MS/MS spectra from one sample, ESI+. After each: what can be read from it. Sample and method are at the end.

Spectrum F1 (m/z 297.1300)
67.0545 | 5.3% <C5H7+>
81.0699 | 1.5%
83.0104 | 2.0%
84.9597 | 5.9%
93.0698 | 1.4%
95.0854 | 96.0% <C7H11+>
96.0887 | 3.6%
155.1065 | 8.7% <C9H15O2+ loss of C4H7NaO4>
158.9277 | 3.5%
176.9382 | 4.6%
177.0884 | 2.4%
186.9223 | 2.5%
194.9488 | 1.4%
204.9332 | 7.3%
214.9172 | 4.5%
215.1278 | 6.6% <C11H19O4+ loss of C2H3NaO2>
222.9437 | 2.7%
232.9279 | 30.0%
237.1095 | 41.5% <C11H18NaO4+ loss of C2H4O2>
237.1433 | 1.3%
238.1124 | 2.1%
250.9384 | 17.1%
297.1303 | 100.0% <C13H22NaO6+ precursor>
Interpretation: C13H22NaO6+; most likely C13H22O6 as [M+Na]+. No structure assigned. Likely class: Carboxylic acids and derivatives. (p = 0.99). Retention time: 263 s.
Structure candidates for C13H22O6 [M+Na]+, most likely first: 2,2-bis(acetyloxymethyl)pentyl acetate, CCCC(COC(C)=O)(COC(C)=O)COC(C)=O (0.14); 4,7-diacetyloxyheptyl acetate, CC(=O)OCCCC(CCCOC(C)=O)OC(C)=O (0.06); (3,5-diacetyloxy-2,4-dimethylpentyl) acetate, CC(=O)OCC(C)C(OC(C)=O)C(C)COC(C)=O (0.06); CCCCC(OC(C)=O)C(COC(C)=O)OC(C)=O (in silico) (0.06); something else (0.68)

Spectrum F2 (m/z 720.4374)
55.0547 | 2.0%
69.0702 | 1.3%
71.0494 | 1.5%
73.0286 | 2.5%
73.0649 | 1.0%
83.0856 | 8.2% <C6H11+>
87.0441 | 5.1% <C4H7O2+>
89.0597 | 37.6% <C4H9O2+>
93.0701 | 1.7%
95.0855 | 1.9%
99.0438 | 3.2%
111.0804 | 4.3% <C7H11O+>
131.0701 | 1.3%
133.0858 | 21.3%
157.0860 | 2.7%
175.0969 | 2.3%
177.1117 | 4.1% <C8H17O4+>
183.1015 | 7.1% <C10H15O3+>
199.1328 | 3.6%
201.1119 | 100.0% <C10H17O4+>
202.1153 | 4.3%
227.1276 | 3.2%
245.1381 | 23.1% <C12H21O5+>
271.1544 | 2.8%
289.1639 | 11.8% <C14H25O6+>
333.1902 | 4.4% <C16H29O7+>
377.2166 | 1.6%
447.3445 | 1.6%
Interpretation: C32H66NO16+; most likely C32H62O16 as [M+NH4]+. No structure assigned. (p = 0.90). Retention time: 237 s.
Structure candidates for C32H62O16 [M+NH4]+, most likely first: O=C(CCCCCCC(=O)OCCOCCOCCOCCOCCOCCO)OCCOCCOCCOCCOCCOCCO (in silico) (0.08); O=C(O)CCCCCCC(=O)OCCOCCOCCOCCOCCOCCOCCOCCOCCOCCOCCOCCO (in silico) (0.08); something else (0.84)

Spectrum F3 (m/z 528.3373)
69.0701 | 1.9%
73.0286 | 1.3%
81.0700 | 1.9%
87.0440 | 1.7%
89.0597 | 14.7% <C4H9O2+>
93.0698 | 1.6%
95.0852 | 1.1%
97.1011 | 1.3%
121.1011 | 4.5% <C9H13+>
133.0858 | 8.0%
139.1116 | 3.8%
177.1121 | 1.4%
203.1272 | 1.2%
211.1326 | 2.1%
229.1433 | 100.0% <C12H21O4+>
230.1467 | 5.1%
255.1586 | 1.0%
273.1691 | 10.2% <C14H25O5+>
317.1954 | 6.6%
361.2218 | 3.1%
405.2469 | 1.3%
493.3000 | 3.6%
Interpretation: C24H50NO11+; most likely C24H46O11 as [M+NH4]+. No structure assigned. (p = 0.95). Retention time: 254 s.

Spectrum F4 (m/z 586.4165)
55.0546 | 1.4%
59.0495 | 1.5%
67.0545 | 1.4%
69.0702 | 2.0%
73.0286 | 1.0%
81.0700 | 3.3%
83.0856 | 2.1%
87.0440 | 2.2%
89.0597 | 17.9% <C4H9O2+>
93.0699 | 1.2%
95.0855 | 2.6%
97.1011 | 2.1%
99.0439 | 1.4%
107.0854 | 1.6%
109.1013 | 1.3%
121.1013 | 2.1%
133.0860 | 10.0%
163.1479 | 4.1% <C12H19+>
177.1120 | 2.7%
181.1588 | 2.7%
225.1851 | 100.0% <C14H25O2+>
226.1884 | 6.5%
243.1592 | 1.9%
243.1953 | 12.3% <C14H27O3+>
Interpretation: C28H60NO11+; most likely C28H56O11 as [M+NH4]+. No structure assigned. Likely class: Fatty Acyls. (p = 0.99). Retention time: 293 s.

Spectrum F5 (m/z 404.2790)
81.0701 | 11.0% <C6H9+>
93.0698 | 10.2% <C7H9+>
95.0854 | 13.4% <C7H11+>
105.0698 | 10.9% <C8H9+>
107.0855 | 12.2% <C8H11+>
109.1012 | 8.9% <C8H13+>
119.0855 | 15.4% <C9H11+>
121.1011 | 11.7% <C9H13+>
131.0854 | 7.8% <C10H11+>
133.1011 | 12.4%
145.1011 | 40.5% <C11H13+>
147.1167 | 37.8% <C11H15+>
149.1063 | 7.3%
159.1167 | 12.4% <C12H15+>
161.1325 | 9.4% <C12H17+>
185.1322 | 7.9% <C14H17+>
199.1481 | 16.2% <C15H19+>
209.1325 | 9.9% <C16H17+ loss of C8H21NO4>
252.1742 | 9.7%
322.2524 | 100.0% <C23H32N+ loss of CH6O4>
323.2563 | 11.7%
332.2366 | 11.7% <C24H30N+ loss of H8O4>
340.2633 | 24.2% <C23H34NO+ loss of CH2O2 + H2O>
342.2796 | 16.2% <C23H36NO+ loss of CH2O3>
350.2479 | 26.3% <C24H32NO+ loss of 3 H2O>
368.2583 | 42.6% <C24H34NO2+ loss of 2 H2O>
386.2691 | 42.5% <C24H36NO3+ loss of H2O>
399.1879 | 8.3%
Interpretation: C24H38NO4+; most likely C24H37NO4 as [M+H]+. No structure assigned. Likely class: Steroids and steroid derivatives. (p = 0.94). Retention time: 313 s.

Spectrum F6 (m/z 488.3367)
69.0702 | 5.8% <C5H9+>
70.0654 | 18.4% <C4H8N+>
73.0286 | 5.9% <C3H5O2+>
81.0701 | 6.4% <C6H9+>
87.0440 | 7.4% <C4H7O2+>
89.0598 | 17.4%
93.0700 | 4.8% <C7H9+>
95.0856 | 7.7% <C7H11+>
100.0757 | 12.9% <C5H10NO+>
103.0387 | 5.5% <C4H7O3+>
107.0851 | 5.1% <C8H11+>
121.0648 | 12.1% <C8H9O+>
133.0859 | 9.0%
161.0962 | 8.4% <C11H13O+>
161.1325 | 30.2% <C12H17+>
165.0907 | 5.0% <C10H13O2+>
169.1219 | 5.7% <C10H17O2+>
253.1939 | 6.2% <C19H25+>
271.2054 | 54.6% <C19H27O+>
272.2088 | 7.0%
371.1186 | 12.2%
381.2789 | 23.7% <C26H37O2+ loss of C3H9NO3>
410.3057 | 26.4% <C27H40NO2+ loss of C2H6O3>
417.1233 | 5.1%
428.3160 | 100.0% <C27H42NO3+ loss of C2H4O2>
429.3198 | 11.3%
470.3268 | 8.0% <C29H44NO4+ loss of H2O>
488.3369 | 59.0% <C29H46NO5+ precursor>
Interpretation: The ion is C29H46NO5+. Likely class: Steroids and steroid derivatives. (p = 1.00). Retention time: 301 s.

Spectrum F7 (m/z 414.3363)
67.0545 | 1.2%
79.0544 | 0.9%
84.0809 | 5.6% <C5H10N+>
87.0439 | 2.9% <C4H7O2+>
89.0597 | 26.0%
93.0695 | 0.8%
105.0697 | 1.1%
112.0756 | 30.6% <C6H10NO+>
119.0853 | 2.3% <C9H11+>
124.1122 | 2.8% <C8H14N+>
131.0702 | 0.9%
131.0863 | 0.9%
133.0861 | 11.6%
147.1167 | 1.0%
157.1010 | 0.9%
161.1321 | 3.8% <C12H17+>
175.1115 | 2.5% <C12H15O+>
175.1479 | 0.9%
177.1123 | 2.6%
203.1067 | 2.5% <C13H15O2+>
251.1239 | 1.2%
255.2105 | 3.2% <C19H27+ loss of C8H17NO2>
273.2205 | 3.9% <C19H29O+ loss of C8H15NO>
301.1065 | 1.2%
368.8770 | 1.2%
387.1162 | 2.0%
387.2052 | 1.0%
414.3367 | 100.0% <C27H44NO2+ precursor>
Interpretation: The ion is C27H44NO2+. (p = 0.99). Retention time: 280 s.

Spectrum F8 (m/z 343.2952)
89.0597 | 36.8%
95.0855 | 2.4%
133.0859 | 24.1%
177.1121 | 5.4%
183.1736 | 2.4%
240.2320 | 100.0% <C15H30NO+ loss of C4H9NO2>
241.2350 | 8.3%
327.2005 | 8.9%
Interpretation: The ion is C19H39N2O3+. Likely class: Carboxylic acids and derivatives. (p = 1.00). Retention time: 300 s.

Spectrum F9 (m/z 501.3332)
59.0496 | 26.4% <C3H7O+>
67.0546 | 7.9% <C5H7+>
70.0654 | 38.0% <C4H8N+>
71.0687 | 3.4%
81.0700 | 2.8%
87.0442 | 11.5% <C4H7O2+>
89.0596 | 40.0%
103.0391 | 2.5%
109.1013 | 6.5% <C8H13+>
112.0867 | 20.0%
113.0903 | 2.7%
114.0662 | 18.8%
117.0911 | 8.1% <C6H13O2+>
119.0854 | 3.2%
128.0836 | 2.7%
133.0856 | 19.1%
159.1174 | 5.3% <C12H15+>
177.1122 | 5.7%
199.1328 | 17.4% <C11H19O3+>
200.1364 | 3.2%
202.2165 | 2.8%
388.2842 | 8.3% <C24H38NO3+ loss of C5H7NO2>
421.3214 | 2.9%
441.3086 | 10.6% <C27H41N2O3+ loss of C2H4O2>
465.3099 | 22.8% <C29H41N2O3+ loss of 2 H2O>
483.3214 | 85.7% <C29H43N2O4+ loss of H2O>
484.3280 | 12.0% <C29H44N2O4+•>
501.3325 | 100.0% <C29H45N2O5+ precursor>
Interpretation: The ion is C29H45N2O5+. (p = 0.98). Retention time: 276 s.

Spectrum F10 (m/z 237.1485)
57.0339 | 5.0% <C3H5O+ loss of C11H16O2>
67.0546 | 4.0% <C5H7+ loss of C9H14O3>
69.0702 | 5.3% <C5H9+ loss of C9H12O3>
71.0495 | 4.2% <C4H7O+ loss of C10H14O2>
79.0544 | 6.7% <C6H7+ loss of C8H14O3>
81.0700 | 5.1% <C6H9+ loss of C8H12O3>
91.0542 | 7.6% <C7H7+ loss of C7H14O3>
93.0699 | 21.8% <C7H9+ loss of C7H12O3>
105.0699 | 13.8% <C8H9+ loss of C6H12O3>
107.0855 | 20.6% <C8H11+ loss of C6H10O3>
117.0699 | 9.1% <C9H9+ loss of C5H12O3>
119.0855 | 13.4% <C9H11+ loss of C5H10O3>
121.0648 | 12.5% <C8H9O+ loss of C6H12O2>
121.1014 | 4.4% <C9H13+ loss of C5H8O3>
131.0856 | 17.5% <C10H11+ loss of C4H10O3>
133.1011 | 9.1%
135.0804 | 10.1% <C9H11O+ loss of C5H10O2>
135.1167 | 29.9% <C10H15+ loss of C4H6O3>
144.0933 | 5.3%
149.1327 | 3.9%
150.1274 | 5.9%
159.1168 | 17.7% <C12H15+ loss of C2H6O3>
177.1274 | 100.0% <C12H17O+ loss of C2H4O2>
178.1318 | 4.4%
195.1501 | 16.8%
209.1648 | 18.8%
213.9227 | 7.9%
237.1469 | 20.1% <C14H21O3+ precursor>
Interpretation: C14H21O3+; most likely C14H20O3 as [M+H]+. No structure assigned. (p = 0.81). Retention time: 286 s.

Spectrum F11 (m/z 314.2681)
55.0547 | 2.8%
56.0500 | 1.4%
67.0545 | 1.8%
69.0702 | 1.4%
70.0654 | 1.6%
72.0810 | 3.5%
79.0545 | 1.5%
81.0699 | 2.5%
84.0809 | 1.8%
84.9597 | 2.0%
93.0698 | 2.9%
95.0855 | 2.5%
97.1013 | 2.6%
105.0698 | 1.6%
114.1277 | 100.0% <C7H16N+>
115.1310 | 3.4%
121.1014 | 1.6%
135.1167 | 3.3%
147.1166 | 2.0%
149.0595 | 2.3%
177.1270 | 1.4%
182.1539 | 33.3% <C11H20NO+ loss of C7H16O2>
183.1576 | 2.6%
200.1644 | 60.5% <C11H22NO2+ loss of C7H14O>
201.1673 | 3.6%
232.9277 | 2.6%
290.8961 | 1.8%
314.2677 | 5.7% <C18H36NO3+ precursor>
Interpretation: The ion is C18H36NO3+. (p = 0.99). Retention time: 285 s.

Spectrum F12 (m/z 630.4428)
55.0547 | 2.0%
67.0545 | 1.1%
69.0702 | 1.8%
73.0287 | 1.0%
81.0700 | 3.1%
83.0856 | 2.9%
87.0441 | 2.5%
89.0597 | 21.3% <C4H9O2+>
93.0696 | 1.7%
95.0854 | 3.2%
97.1012 | 2.6%
99.0441 | 1.6%
107.0858 | 2.0%
109.1011 | 1.7%
121.1013 | 1.8%
133.0859 | 13.0%
163.1482 | 4.4% <C12H19+>
171.1382 | 1.8%
177.1122 | 3.1%
181.1587 | 3.0%
225.1851 | 100.0% <C14H25O2+>
226.1884 | 6.5%
243.1597 | 2.9%
243.1954 | 13.3% <C14H27O3+>
269.2113 | 1.4%
Interpretation: C30H64NO12+; most likely C30H60O12 as [M+NH4]+. No structure assigned. Likely class: Fatty Acyls. (p = 0.96). Retention time: 294 s.

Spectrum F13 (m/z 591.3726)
58.9612 | 1.5%
67.0159 | 1.8% <C2H4NaO+>
67.0546 | 2.3% <C5H7+>
69.0702 | 2.2% <C5H9+>
73.0286 | 2.8% <C3H5O2+>
73.0650 | 1.8% <C4H9O+>
81.0700 | 2.6% <C6H9+>
81.1161 | 1.4%
87.0441 | 10.3% <C4H7O2+>
89.0598 | 28.0% <C4H9O2+>
107.0858 | 1.9% <C8H11+>
131.0854 | 1.9% <C10H11+>
133.0859 | 14.7%
135.8367 | 1.6%
177.1122 | 3.1% <C8H17O4+>
183.1377 | 1.9% <C11H19O2+>
215.1441 | 2.3% <C15H19O+>
282.2509 | 2.0%
329.9889 | 1.9%
353.2052 | 2.8%
375.2148 | 1.9%
591.3734 | 100.0% <C28H56NaO11+ precursor>
Interpretation: C28H56NaO11+; most likely C28H56O11 as [M+Na]+. No structure assigned. Likely class: Fatty Acyls. Another ion of the same compound would help confirm this. (p = 0.92). Retention time: 294 s.

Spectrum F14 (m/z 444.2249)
57.0703 | 11.2% <C4H9+>
71.0857 | 12.4% <C5H11+>
73.0287 | 7.8% <C3H5O2+>
85.1012 | 13.0% <C6H13+>
87.0439 | 3.8%
89.0597 | 34.8% <C4H9O2+>
95.0854 | 3.0%
99.0075 | 4.0%
99.0440 | 4.4% <C5H7O2+>
103.0388 | 2.9%
107.0702 | 42.7% <C4H11O3+>
143.0338 | 98.3% <C6H7O4+>
145.0494 | 82.1% <C6H9O4+>
146.0528 | 3.0%
171.1381 | 3.4%
198.9897 | 3.0%
206.9953 | 3.3%
225.0063 | 100.0% <C6H9O7S+>
226.0098 | 3.3%
247.2267 | 5.2% <C14H31O3+ loss of C4H7NO6S>
251.0221 | 4.4%
269.0314 | 6.3%
275.1095 | 2.9%
287.0430 | 12.1% <C8H15O9S+ loss of C10H23N>
375.1675 | 3.1%
398.1839 | 7.0% <C16H32NO8S+ loss of C2H6O>
401.2140 | 3.5%
410.1902 | 3.2%
Interpretation: C18H38NO9S+; most likely C18H34O9S as [M+NH4]+. No structure assigned. Likely class: Fatty Acyls. (p = 0.97). Retention time: 307 s.
Structure candidates for C18H34O9S [M+NH4]+, most likely first: CCCCCCCCCCOCCOCCOC(=O)CC(C(=O)O)S(=O)(=O)O (in silico) (0.08); CCCCCCCCCCOCCOCCOC(=O)C(CC(=O)O)S(=O)(=O)O (in silico) (0.05); something else (0.87)

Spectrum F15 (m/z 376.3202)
81.0699 | 44.8% <C6H9+>
83.0492 | 11.9% <C5H7O+>
83.0856 | 15.8% <C6H11+>
93.0698 | 12.6% <C7H9+>
95.0855 | 52.5% <C7H11+>
107.0855 | 18.9% <C8H11+>
109.1011 | 37.8% <C8H13+>
121.1011 | 35.0% <C9H13+>
123.1168 | 16.2% <C9H15+>
133.1013 | 9.7%
135.1167 | 50.6% <C10H15+>
149.1324 | 44.5% <C11H17+>
161.1326 | 13.2% <C12H17+>
163.1481 | 35.3% <C12H19+>
177.1633 | 17.0% <C13H21+ loss of C11H21NO2>
179.1429 | 36.5% <C12H19O+ loss of C12H23NO>
181.1224 | 9.7% <C11H17O2+ loss of C13H25N>
189.1636 | 10.9% <C14H21+ loss of C10H21NO2>
195.1377 | 24.0% <C12H19O2+ loss of C12H23N>
203.1798 | 13.6% <C15H23+ loss of C9H19NO2>
209.1543 | 11.6% <C13H21O2+ loss of C11H21N>
217.1947 | 9.2% <C16H25+ loss of C8H17NO2>
239.1640 | 23.2%
249.1845 | 17.0% <C16H25O2+ loss of C8H17N>
263.1999 | 13.8% <C17H27O2+ loss of C7H15N>
341.2840 | 9.0% <C24H37O+ loss of H2O + NH3>
359.2944 | 75.3% <C24H39O2+ loss of NH3>
376.3207 | 100.0% <C24H42NO2+ precursor>
Interpretation: The ion is C24H42NO2+. Likely class: Steroids and steroid derivatives. (p = 1.00). Retention time: 311 s.

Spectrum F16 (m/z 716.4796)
71.0493 | 5.1% <C4H7O+>
73.0650 | 1.2%
81.0699 | 1.8%
87.0440 | 3.4%
89.0597 | 24.8% <C4H9O2+>
95.0855 | 4.2% <C7H11+>
109.1010 | 1.7%
115.0751 | 1.2%
129.0904 | 1.1%
133.0858 | 14.7%
151.1480 | 1.6%
161.1323 | 1.5%
177.1120 | 3.3%
241.1796 | 100.0% <C14H25O3+>
242.1832 | 5.9%
447.3463 | 1.4%
Interpretation: C34H70NO14+; most likely C34H66O14 as [M+NH4]+. No structure assigned. (p = 0.99). Retention time: 307 s.

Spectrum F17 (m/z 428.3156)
55.0546 | 0.8%
67.0545 | 0.9%
81.0337 | 2.0% <C5H5O+>
81.0699 | 1.2% <C6H9+>
82.0649 | 0.9%
83.0490 | 0.8%
87.0439 | 0.9%
89.0596 | 2.8%
95.0853 | 1.0% <C7H11+>
100.0756 | 4.4% <C5H10NO+>
105.0696 | 1.0% <C8H9+>
109.1010 | 0.9%
110.0599 | 0.9%
119.0855 | 1.1% <C9H11+>
121.1012 | 0.8%
128.0705 | 23.2% <C6H10NO2+>
133.0858 | 1.2%
139.0361 | 0.7%
140.1068 | 2.1% <C8H14NO+>
147.1164 | 1.3% <C11H15+>
156.1018 | 1.2% <C8H14NO2+>
161.1323 | 3.6% <C12H17+>
271.2053 | 3.1% <C19H27O+ loss of C8H15NO2>
307.1500 | 0.7%
346.8997 | 0.8%
367.1726 | 1.6%
368.1759 | 1.6%
428.3157 | 100.0% <C27H42NO3+ precursor>
Interpretation: The ion is C27H42NO3+. (p = 1.00). Retention time: 262 s.

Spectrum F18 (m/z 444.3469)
72.0810 | 36.7% <C4H10N+>
73.0285 | 2.7% <C3H5O2+>
81.0698 | 1.0%
87.0443 | 1.0%
89.0597 | 5.8%
93.0698 | 1.2%
95.0856 | 1.2%
99.0441 | 0.7%
105.0701 | 0.9%
107.0852 | 1.9% <C8H11+>
109.1010 | 1.9% <C8H13+>
119.0855 | 2.4% <C9H11+>
133.0860 | 2.5%
133.1013 | 0.9%
145.1013 | 0.8%
149.1319 | 0.8%
156.1023 | 1.2%
159.1167 | 0.8%
161.1329 | 2.4% <C12H17+>
199.1325 | 0.7%
227.1434 | 0.8%
232.9284 | 0.7%
250.9393 | 0.8%
271.2053 | 2.8% <C19H27O+ loss of C9H19NO2>
355.2630 | 0.8%
363.2323 | 0.9%
426.2995 | 1.9%
444.3475 | 100.0% <C28H46NO3+ precursor>
Interpretation: The ion is C28H46NO3+. (p = 0.98). Retention time: 266 s.

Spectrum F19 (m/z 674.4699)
55.0548 | 2.0%
67.0545 | 1.4%
69.0701 | 2.2%
73.0288 | 1.1%
81.0701 | 3.1%
83.0857 | 2.6%
87.0442 | 3.4%
89.0598 | 25.8% <C4H9O2+>
93.0698 | 1.1%
95.0853 | 3.0%
97.1011 | 2.3%
99.0439 | 1.9%
107.0855 | 1.7%
109.1014 | 1.2%
121.1014 | 2.1%
133.0860 | 15.6%
163.1484 | 4.7% <C12H19+>
177.1121 | 3.2%
181.1590 | 2.0%
225.1851 | 100.0% <C14H25O2+>
226.1884 | 6.6%
243.1591 | 3.0%
243.1955 | 12.1% <C14H27O3+>
269.2106 | 1.3%
Interpretation: C32H68NO13+; most likely C32H64O13 as [M+NH4]+. No structure assigned. Likely class: Fatty Acyls. (p = 0.98). Retention time: 296 s.
Structure candidates for C32H64O13 [M+NH4]+, most likely first: O=C(CCCCCCCCCCCO)OCCOCCOCCOCCOCCOCCOCCOCCOCCOCCO (in silico) (0.12); O=C(O)CCCCCCCCCCCOCCOCCOCCOCCOCCOCCOCCOCCOCCOCCO (in silico) (0.03); something else (0.85)

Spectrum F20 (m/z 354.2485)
67.0546 | 1.9%
71.0857 | 1.5%
73.0285 | 2.0%
81.0699 | 1.9%
89.0597 | 3.7%
90.9767 | 1.4%
93.0699 | 5.1% <C7H9+>
95.0855 | 3.2%
97.0647 | 1.7%
99.0806 | 1.2%
107.0855 | 2.3%
109.1013 | 4.1% <C8H13+>
114.0660 | 2.4%
133.0860 | 2.3%
133.1009 | 1.9%
135.1167 | 2.5%
143.1066 | 100.0% <C8H15O2+>
144.1098 | 4.6%
151.1118 | 1.9%
153.1278 | 1.2%
233.1147 | 3.5%
234.1179 | 1.8%
235.1304 | 2.0%
293.1353 | 12.5%
294.1389 | 8.5%
295.1498 | 6.1%
308.9054 | 1.1%
Interpretation: C16H36NO7+; most likely C16H32O7 as [M+NH4]+. No structure assigned. (p = 0.98). Retention time: 254 s.
Structure candidates for C16H32O7 [M+NH4]+, most likely first: CCCCCC(=O)OCCOCCOCCOCCOCCO (0.10); something else (0.90)

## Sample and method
Species: Homo sapiens
MS platform: Q Exactive
Study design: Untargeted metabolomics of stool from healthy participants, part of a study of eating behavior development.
This injection: clinical group: healthy; material: stool; method: C18 RP-UHPLC, Q Exactive, positive mode; extract: ethanol-water (9:1)
Title: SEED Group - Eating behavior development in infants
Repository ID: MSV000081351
